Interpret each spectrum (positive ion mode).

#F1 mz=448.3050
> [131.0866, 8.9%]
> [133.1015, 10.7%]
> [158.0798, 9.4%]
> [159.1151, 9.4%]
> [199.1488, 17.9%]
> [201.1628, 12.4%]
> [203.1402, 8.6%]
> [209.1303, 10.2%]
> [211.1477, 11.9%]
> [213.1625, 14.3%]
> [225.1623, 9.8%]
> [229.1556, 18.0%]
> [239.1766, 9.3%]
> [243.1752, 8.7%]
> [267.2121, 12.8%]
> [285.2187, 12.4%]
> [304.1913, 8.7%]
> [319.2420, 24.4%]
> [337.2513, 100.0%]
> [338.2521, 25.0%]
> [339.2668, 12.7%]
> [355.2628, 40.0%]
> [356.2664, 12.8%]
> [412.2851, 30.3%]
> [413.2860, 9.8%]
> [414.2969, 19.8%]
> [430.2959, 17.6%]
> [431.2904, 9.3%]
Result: Ion formula C26H42NO5+; adduct and structure open. (p = 1.00). Retention time: 322 s.
Annotated peaks: 133.1015 C10H13+; 201.1628 C15H21+; 211.1477 C16H19+; 213.1625 C16H21+; 225.1623 C17H21+; 304.1913 C18H26NO3+; 319.2420 C24H31+; 337.2513 C24H33O+; 339.2668 C24H35O+; 355.2628 C24H35O2+; 412.2851 C26H38NO3+; 430.2959 C26H40NO4+

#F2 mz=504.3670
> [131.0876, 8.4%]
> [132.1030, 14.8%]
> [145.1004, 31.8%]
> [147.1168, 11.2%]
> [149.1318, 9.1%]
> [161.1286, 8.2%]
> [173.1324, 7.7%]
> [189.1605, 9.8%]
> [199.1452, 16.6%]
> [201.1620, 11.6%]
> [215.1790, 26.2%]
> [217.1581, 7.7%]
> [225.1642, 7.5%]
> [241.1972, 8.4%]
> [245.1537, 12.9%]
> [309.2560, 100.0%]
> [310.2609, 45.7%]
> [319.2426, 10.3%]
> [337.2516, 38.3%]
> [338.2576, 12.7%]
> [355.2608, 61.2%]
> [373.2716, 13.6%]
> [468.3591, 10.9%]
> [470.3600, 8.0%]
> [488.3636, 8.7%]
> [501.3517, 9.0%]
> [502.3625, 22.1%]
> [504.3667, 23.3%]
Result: Ion formula C30H50NO5+; adduct and structure open. Class: Steroids and steroid derivatives. (p = 0.98). Retention time: 354 s.
Annotated peaks: 145.1004 C11H13+; 147.1168 C11H15+; 149.1318 C11H17+; 173.1324 C13H17+; 215.1790 C16H23+; 217.1581 C15H21O+; 225.1642 C17H21+; 245.1537 C16H21O2+; 309.2560 C23H33+; 355.2608 C24H35O2+; 373.2716 C24H37O3+

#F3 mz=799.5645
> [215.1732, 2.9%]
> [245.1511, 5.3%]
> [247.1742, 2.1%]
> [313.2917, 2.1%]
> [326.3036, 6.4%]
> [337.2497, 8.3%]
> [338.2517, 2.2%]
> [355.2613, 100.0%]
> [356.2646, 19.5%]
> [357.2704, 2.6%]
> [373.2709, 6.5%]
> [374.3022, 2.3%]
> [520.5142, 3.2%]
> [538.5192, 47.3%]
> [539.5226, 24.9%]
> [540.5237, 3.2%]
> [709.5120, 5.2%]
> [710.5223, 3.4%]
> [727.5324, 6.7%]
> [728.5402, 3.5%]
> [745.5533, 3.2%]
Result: Unassigned. Retention time: 439 s.

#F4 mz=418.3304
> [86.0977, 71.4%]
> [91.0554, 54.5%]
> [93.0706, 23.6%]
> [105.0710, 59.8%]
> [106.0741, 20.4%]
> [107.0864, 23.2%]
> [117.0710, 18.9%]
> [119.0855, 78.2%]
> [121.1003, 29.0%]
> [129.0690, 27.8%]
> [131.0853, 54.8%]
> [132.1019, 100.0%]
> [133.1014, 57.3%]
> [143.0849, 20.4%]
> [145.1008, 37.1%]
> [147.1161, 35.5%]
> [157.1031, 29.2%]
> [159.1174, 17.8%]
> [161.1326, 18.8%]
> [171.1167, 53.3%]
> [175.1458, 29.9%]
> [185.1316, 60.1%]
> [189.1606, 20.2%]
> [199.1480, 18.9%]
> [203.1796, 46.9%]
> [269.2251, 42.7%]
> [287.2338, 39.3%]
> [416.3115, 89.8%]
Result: Likely formula C26H43NO3 ([M+H]+, ion C26H44NO3+). Class: Carboxylic acids and derivatives. (p = 0.91). Retention time: 475 s.
Annotated peaks: 93.0706 C7H9+; 119.0855 C9H11+; 121.1003 C9H13+; 129.0690 C10H9+; 131.0853 C10H11+; 132.1019 C6H14NO2+; 133.1014 C10H13+; 143.0849 C11H11+; 145.1008 C11H13+; 147.1161 C11H15+; 159.1174 C12H15+; 161.1326 C12H17+; 171.1167 C13H15+; 185.1316 C14H17+; 199.1480 C15H19+; 203.1796 C15H23+; 269.2251 C20H29+

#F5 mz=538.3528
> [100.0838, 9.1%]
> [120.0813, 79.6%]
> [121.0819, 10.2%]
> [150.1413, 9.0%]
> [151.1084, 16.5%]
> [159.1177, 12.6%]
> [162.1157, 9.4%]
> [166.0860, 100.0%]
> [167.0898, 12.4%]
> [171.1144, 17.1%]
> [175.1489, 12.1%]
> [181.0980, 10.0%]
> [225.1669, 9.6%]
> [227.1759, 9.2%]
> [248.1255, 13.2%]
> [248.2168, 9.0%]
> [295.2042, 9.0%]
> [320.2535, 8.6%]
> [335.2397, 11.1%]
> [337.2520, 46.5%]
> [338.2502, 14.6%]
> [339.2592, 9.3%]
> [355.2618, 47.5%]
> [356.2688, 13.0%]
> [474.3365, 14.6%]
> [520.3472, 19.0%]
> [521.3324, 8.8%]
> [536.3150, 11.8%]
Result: Ion formula C33H48NO5+; adduct and structure open. (p = 0.99). Retention time: 367 s.
Annotated peaks: 120.0813 C8H10N+; 166.0860 C9H12NO2+; 295.2042 C21H27O+; 337.2520 C24H33O+; 355.2618 C24H35O2+; 356.2688 C24H36O2+•; 474.3365 C32H44NO2+

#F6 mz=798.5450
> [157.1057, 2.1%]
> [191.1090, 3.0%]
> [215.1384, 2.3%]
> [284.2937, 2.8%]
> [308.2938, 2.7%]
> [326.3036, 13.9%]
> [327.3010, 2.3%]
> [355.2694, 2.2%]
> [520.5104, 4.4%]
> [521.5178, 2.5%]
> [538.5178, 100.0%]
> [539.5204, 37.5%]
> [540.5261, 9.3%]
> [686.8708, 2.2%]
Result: Likely formula C40H80NO12P ([M+H]+, ion C40H81NO12P+). (p = 0.93). Retention time: 444 s.
Annotated peaks: 326.3036 C20H40NO2+; 538.5178 C34H68NO3+

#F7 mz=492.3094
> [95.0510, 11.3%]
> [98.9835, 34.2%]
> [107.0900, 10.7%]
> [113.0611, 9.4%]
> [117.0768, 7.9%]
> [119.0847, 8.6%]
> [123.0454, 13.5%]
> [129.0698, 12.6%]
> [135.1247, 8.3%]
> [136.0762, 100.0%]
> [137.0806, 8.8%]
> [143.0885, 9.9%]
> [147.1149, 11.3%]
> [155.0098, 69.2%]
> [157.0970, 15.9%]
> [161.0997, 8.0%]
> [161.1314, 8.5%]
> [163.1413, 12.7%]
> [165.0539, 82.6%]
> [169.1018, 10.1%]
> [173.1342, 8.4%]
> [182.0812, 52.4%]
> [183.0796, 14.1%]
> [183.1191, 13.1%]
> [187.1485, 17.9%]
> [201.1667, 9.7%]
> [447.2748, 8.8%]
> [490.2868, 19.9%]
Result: Likely formula C31H41NO4 ([M+H]+, ion C31H42NO4+). Class: Carboxylic acids and derivatives. (p = 0.92). Retention time: 433 s.
Annotated peaks: 119.0847 C9H11+; 129.0698 C10H9+; 136.0762 C8H10NO+; 161.1314 C12H17+; 165.0539 C9H9O3+; 169.1018 C13H13+; 182.0812 C9H12NO3+; 183.0796 C13H11O+; 187.1485 C14H19+

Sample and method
Organism or sample type: Mus musculus
Mass spectrometer: impact
Run details: health: healthy; method: C18 RP-UHPLC, Bruker Maxis Impact, positive ESI; material: caecum tissue; extract: methanol-water (1:1)
Project: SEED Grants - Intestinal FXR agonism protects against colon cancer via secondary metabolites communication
